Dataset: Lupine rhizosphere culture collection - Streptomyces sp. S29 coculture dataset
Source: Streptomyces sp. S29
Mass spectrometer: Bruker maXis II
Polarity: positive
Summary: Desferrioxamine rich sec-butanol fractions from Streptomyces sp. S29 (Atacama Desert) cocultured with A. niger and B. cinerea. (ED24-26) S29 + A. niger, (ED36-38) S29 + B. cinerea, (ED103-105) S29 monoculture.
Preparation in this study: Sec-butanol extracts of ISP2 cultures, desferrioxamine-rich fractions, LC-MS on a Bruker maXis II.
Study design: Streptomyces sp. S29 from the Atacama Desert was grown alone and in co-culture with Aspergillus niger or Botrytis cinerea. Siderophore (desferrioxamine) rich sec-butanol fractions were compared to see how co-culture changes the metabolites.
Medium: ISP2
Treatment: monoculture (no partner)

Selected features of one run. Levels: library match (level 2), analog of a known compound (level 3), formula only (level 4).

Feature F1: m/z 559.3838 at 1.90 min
m/z 559.384, 100 <C26H51N6O7+ precursor>; 243.135, 52 <C12H15N6+>; 319.236, 48; 257.151, 40 <C13H17N6+>; 303.240, 32; 401.241, 24; 443.252, 21 <C20H35N4O7+>; 305.220, 20; 457.267, 13 <C21H37N4O7+>; 361.246, 10; 300.156, 10 <C13H22N3O5+>; 385.247, 9 <C20H35NO6+•>; 375.261, 8 <C17H35N4O5+>; 320.239, 7; 241.156, 7 <C12H21N2O3+>; 260.198, 6; 304.243, 6; 441.273, 6; 283.130, 5 <C14H15N6O+>; 244.138, 5; 402.244, 5; 444.255, 4.
-> C26H51N6O7+; most likely C26H50N6O7 as [M+H]+. No structure assigned.

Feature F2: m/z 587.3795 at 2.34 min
m/z 345.251, 100; 427.257, 59; 361.246, 54; 385.247, 33 <C20H35NO6+•>; 243.135, 30 <C12H15N6+>; 227.140, 23; 346.255, 18; 585.364, 17; 428.260, 16; 362.249, 10; 585.324, 10; 443.252, 8; 267.135, 7; 584.329, 7; 386.249, 7; 283.130, 6; 347.229, 5 <C15H31N4O5+>; 244.138, 5; 401.242, 4; 587.376, 4 <C27H51N6O8+ precursor>; 566.319, 4; 228.143, 4.
-> Level 2: C27H50N6O8 | [M+H]+ | CC(=O)NCCCCCNC(=O)CCC(=O)NCCCCCN(O)C(=O)CCC(=O)NCCCCCN(O)C(C)=O

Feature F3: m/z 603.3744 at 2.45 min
m/z 361.246, 100; 243.135, 91 <C12H15N6+>; 443.252, 51 <C25H35N2O5+>; 362.249, 18; 401.241, 16; 244.138, 13; 444.255, 13; 283.130, 5; 601.358, 5; 402.245, 3; 603.374, 2 <C27H51N6O9+ precursor>; 363.252, 2; 445.258, 1; 245.141, 1; 383.231, 1.
-> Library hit: CC(=O)NCCCCCN(O)C(=O)CCC(=O)NCCCCCN(O)C(=O)CCC(=O)NCCCCCN(O)C(C)=O; C27H50N6O9; [M+H]+. Belongs to Fatty Acyls.

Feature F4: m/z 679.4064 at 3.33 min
m/z 319.167, 100; 361.246, 77; 519.284, 36; 401.241, 16; 320.170, 15; 362.249, 14; 520.287, 13; 443.253, 5 <C25H35N2O5+>; 437.278, 5; 243.135, 3; 283.130, 3; 402.244, 2; 363.252, 2; 321.172, 2; 679.405, 2 <C33H55N6O9+ precursor>; 521.290, 2; 341.148, 2; 444.256, 1; 383.230, 1.
-> C33H55N6O9+; most likely C33H54N6O9 as [M+H]+. No structure assigned. Likely class: Benzene and substituted derivatives.
Structure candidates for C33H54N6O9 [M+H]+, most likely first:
- CC(=O)N(O)CCCCCNC(=O)CCC(=O)N(O)CCCCCNC(=O)CCC(=O)N(O)CCCCCNC(=O)Cc1ccccc1: 0.19
- something else: 0.81

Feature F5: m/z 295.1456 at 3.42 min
m/z 267.150, 100 <C17H19N2O+ (CO lost)>; 295.145, 37 <C18H19N2O2+ precursor>; 222.128, 34 <C16H16N+ (C2H3NO2 lost)>; 250.123, 21 <C17H16NO+ (CH3NO lost)>; 268.154, 18; 232.113, 12 <C17H14N+ (CH5NO2 lost)>; 223.132, 8; 293.171, 7; 277.135, 4; 216.995, 4; 253.844, 4; 251.128, 4; 239.119, 3.
-> Ion formula C18H19N2O2+; adduct and structure open.

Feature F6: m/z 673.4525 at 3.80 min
m/z 361.246, 100; 313.214, 71; 513.331, 42; 401.242, 41; 362.250, 19; 514.333, 15; 314.216, 11; 402.246, 6; 431.326, 6 <C26H43N2O3+>; 443.252, 5; 243.136, 5 <C12H15N6+>; 283.129, 5; 673.454, 3 <C32H61N6O9+ precursor>; 515.336, 2; 444.255, 2; 342.204, 2; 284.133, 2; 363.251, 2; 315.220, 2; 365.220, 2; 670.150, 2; 669.146, 2.
-> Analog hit: C2 acyl DFO-D | CCC(=O)N(O)CCCCCNC(=O)CCC(=O)N(O)CCCCCNC(=O)CCC(=O)N(O)CCCCCNC(C)=O | [M+H]+ | delta +56.0626 | +C4H8. Likely C32H60N6O9, observed as [M+H]+.

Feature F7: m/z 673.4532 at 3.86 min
m/z 361.246, 100; 313.214, 57 <C17H25N6+>; 513.329, 44 <C25H45N4O7+>; 401.241, 37; 314.216, 20; 514.333, 14; 402.245, 11; 362.250, 11; 283.129, 8; 671.142, 8; 431.329, 7; 383.230, 6; 670.158, 6; 669.148, 5; 443.250, 5 <C20H35N4O7+>; 594.325, 4; 673.454, 4 <C32H61N6O9+ precursor>; 243.134, 4 <C11H19N2O4+>; 624.807, 4; 669.644, 3; 309.214, 3; 343.164, 3.
-> Level 3: related to the [M+H]+ ion of C2 acyl DFO-D, CCC(=O)N(O)CCCCCNC(=O)CCC(=O)N(O)CCCCCNC(=O)CCC(=O)N(O)CCCCCNC(C)=O, with +C4H8 (+56.0626 Da). Ion C32H61N6O9+, neutral C32H60N6O9. The link is tentative.

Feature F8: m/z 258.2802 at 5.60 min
m/z 258.280, 100 <C16H36NO+ precursor>; 240.270, 35 <C16H34N+ (H2O lost)>; 256.302, 10; 256.266, 7; 123.882, 5; 240.234, 4; 249.153, 4.
-> Ion formula C16H36NO+; adduct and structure open.
Structure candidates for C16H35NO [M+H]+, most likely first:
- 16-aminohexadecan-1-ol, NCCCCCCCCCCCCCCCCO: 0.20
- 1-aminohexadecan-2-ol, CCCCCCCCCCCCCCC(O)CN: 0.04
- something else: 0.76

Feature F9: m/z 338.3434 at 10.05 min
m/z 338.343, 100 <C22H44NO+ precursor>; 303.306, 77 <C22H39+ (H2O + NH3 lost)>; 321.317, 56 <C22H41O+ (NH3 lost)>; 304.308, 17; 296.332, 15 <C20H42N+ (C2H2O lost)>; 322.322, 14; 320.333, 12; 279.271, 10; 265.254, 9; 254.250, 9; 233.228, 9; 254.285, 8 <C17H36N+ (C5H8O lost)>; 280.301, 8; 268.264, 7 <C17H34NO+ (C5H10 lost)>; 251.240, 6; 261.258, 5 <C19H33+ (C3H11NO lost)>; 296.297, 5; 240.234, 5; 247.242, 5; 294.319, 5; 297.338, 4; 298.339, 4.
-> C22H44NO+; most likely C22H43NO as [M+H]+. No structure assigned.
